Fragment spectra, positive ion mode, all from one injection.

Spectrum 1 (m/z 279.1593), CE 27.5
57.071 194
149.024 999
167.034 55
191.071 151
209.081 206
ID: Likely formula C16H22O4 ([M+H]+, ion C16H23O4+). Class: Benzene and substituted derivatives. Retention time: 14.1 min.
Candidates for C16H22O4 [M+H]+, with the chance of each: 6% 2-O-pentan-2-yl 1-O-propyl benzene-1,2-dicarboxylate, CCCOC(=O)c1ccccc1C(=O)OC(C)CCC; 4% Dibutyl phthalate, CCCCOC(=O)c1ccccc1C(=O)OCCCC; 3% Diisobutyl phthalate, CC(C)COC(=O)c1ccccc1C(=O)OCC(C)C; 87% other
Peak assignments: m/z 209.081 C11H13O4+ (C5H10 lost); m/z 191.071 C11H11O3+ (C5H12O lost); m/z 167.034 C8H7O4+; m/z 149.024 C8H5O3+; m/z 57.071 C4H9+

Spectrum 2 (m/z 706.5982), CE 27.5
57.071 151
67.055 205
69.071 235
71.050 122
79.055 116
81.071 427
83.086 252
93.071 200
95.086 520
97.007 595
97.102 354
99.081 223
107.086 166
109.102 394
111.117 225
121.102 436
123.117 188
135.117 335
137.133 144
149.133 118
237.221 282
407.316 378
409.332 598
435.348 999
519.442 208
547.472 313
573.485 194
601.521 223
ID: Level 3: TG 40:3 | C43H76O6 | [M+NH4]+. Sum composition; the individual chains are not resolved. Retention time: 14.1 min.
Peak assignments: m/z 601.521 C39H69O4+; m/z 519.442 C33H59O4+; m/z 435.348 C27H47O4+; m/z 409.332 C25H45O4+; m/z 407.316 C25H43O4+; m/z 237.221 C16H29O+; m/z 149.133 C11H17+; m/z 137.133 C10H17+; m/z 135.117 C10H15+; m/z 123.117 C9H15+; m/z 121.102 C9H13+; m/z 111.117 C8H15+; m/z 109.102 C8H13+; m/z 107.086 C8H11+; m/z 99.081 C6H11O+; m/z 97.102 C7H13+; m/z 95.086 C7H11+; m/z 93.071 C7H9+; m/z 83.086 C6H11+; m/z 81.071 C6H9+; m/z 79.055 C6H7+; m/z 71.050 C4H7O+; m/z 69.071 C5H9+; m/z 67.055 C5H7+; m/z 57.071 C4H9+

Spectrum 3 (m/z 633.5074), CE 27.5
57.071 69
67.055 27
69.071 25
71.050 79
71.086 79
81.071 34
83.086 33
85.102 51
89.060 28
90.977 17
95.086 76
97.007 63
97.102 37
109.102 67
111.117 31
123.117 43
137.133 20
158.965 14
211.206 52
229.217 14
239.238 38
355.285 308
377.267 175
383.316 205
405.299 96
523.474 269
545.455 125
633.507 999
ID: Likely formula C37H70O6 ([M+Na]+, ion C37H70NaO6+). Retention time: 14.2 min.
Peak assignments: m/z 633.507 C37H70NaO6+ (precursor); m/z 545.455 C33H62NaO4+ (C4H8O2 lost); m/z 405.299 C23H42NaO4+; m/z 377.267 C21H38NaO4+; m/z 239.238 C16H31O+; m/z 229.217 C14H29O2+; m/z 211.206 C14H27O+; m/z 137.133 C10H17+; m/z 123.117 C9H15+; m/z 111.117 C8H15+; m/z 109.102 C8H13+; m/z 97.102 C7H13+; m/z 95.086 C7H11+; m/z 85.102 C6H13+; m/z 83.086 C6H11+; m/z 81.071 C6H9+; m/z 71.086 C5H11+; m/z 71.050 C4H7O+; m/z 69.071 C5H9+; m/z 67.055 C5H7+; m/z 57.071 C4H9+

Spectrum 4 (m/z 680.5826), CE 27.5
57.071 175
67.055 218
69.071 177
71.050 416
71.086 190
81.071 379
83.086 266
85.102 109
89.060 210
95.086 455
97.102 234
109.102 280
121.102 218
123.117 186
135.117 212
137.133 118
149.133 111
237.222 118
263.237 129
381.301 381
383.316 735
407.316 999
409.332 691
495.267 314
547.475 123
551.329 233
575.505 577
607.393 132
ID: Level 3: TG 38:2 | C41H74O6 | [M+NH4]+. Retention time: 14.2 min.
Peak assignments: m/z 575.505 C37H67O4+; m/z 547.475 C35H63O4+; m/z 409.332 C25H45O4+; m/z 407.316 C25H43O4+; m/z 383.316 C23H43O4+; m/z 381.301 C23H41O4+; m/z 237.222 C16H29O+; m/z 149.133 C11H17+; m/z 137.133 C10H17+; m/z 135.117 C10H15+; m/z 123.117 C9H15+; m/z 121.102 C9H13+; m/z 109.102 C8H13+; m/z 97.102 C7H13+; m/z 95.086 C7H11+; m/z 85.102 C6H13+; m/z 83.086 C6H11+; m/z 81.071 C6H9+; m/z 71.086 C5H11+; m/z 71.050 C4H7O+; m/z 69.071 C5H9+; m/z 67.055 C5H7+; m/z 57.071 C4H9+

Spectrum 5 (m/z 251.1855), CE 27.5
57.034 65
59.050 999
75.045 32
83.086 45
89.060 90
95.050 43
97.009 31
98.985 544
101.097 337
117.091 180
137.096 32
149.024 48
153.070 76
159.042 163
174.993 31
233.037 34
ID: Likely formula C12H26O5 ([M+H]+, ion C12H27O5+). Class: Organooxygen compounds. Retention time: 14.1 min.
Candidates for C12H26O5 [M+H]+, with the chance of each: 31% Tetrapropylene glycol, CC(O)COC(C)COC(C)COC(C)CO; 6% 1-[2-[2-(2-hydroxypropoxy)propoxy]propoxy]propan-2-ol, CC(O)COCC(C)OCC(C)OCC(C)O; 5% 3-[3-[3-(3-hydroxypropoxy)propoxy]propoxy]propan-1-ol, OCCCOCCCOCCCOCCCO; 3% CC(O)COC(C)COCC(C)OCC(C)O; 55% other
Peak assignments: m/z 117.091 C6H13O2+; m/z 101.097 C6H13O+; m/z 95.050 C6H7O+; m/z 89.060 C4H9O2+; m/z 83.086 C6H11+; m/z 59.050 C3H7O+; m/z 57.034 C3H5O+

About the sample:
Organism: Homo sapiens
Instrument: Thermo Q Exactive Orbitrap
Study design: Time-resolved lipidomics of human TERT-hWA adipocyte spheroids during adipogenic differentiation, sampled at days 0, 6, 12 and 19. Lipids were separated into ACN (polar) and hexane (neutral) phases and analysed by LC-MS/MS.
Extract: hexane phase
Time: day 12
Treatment: adipogenic differentiation cocktail
Material: Adipocyte spheroids
Method: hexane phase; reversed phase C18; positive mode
Strain: TERT-hWA
Study: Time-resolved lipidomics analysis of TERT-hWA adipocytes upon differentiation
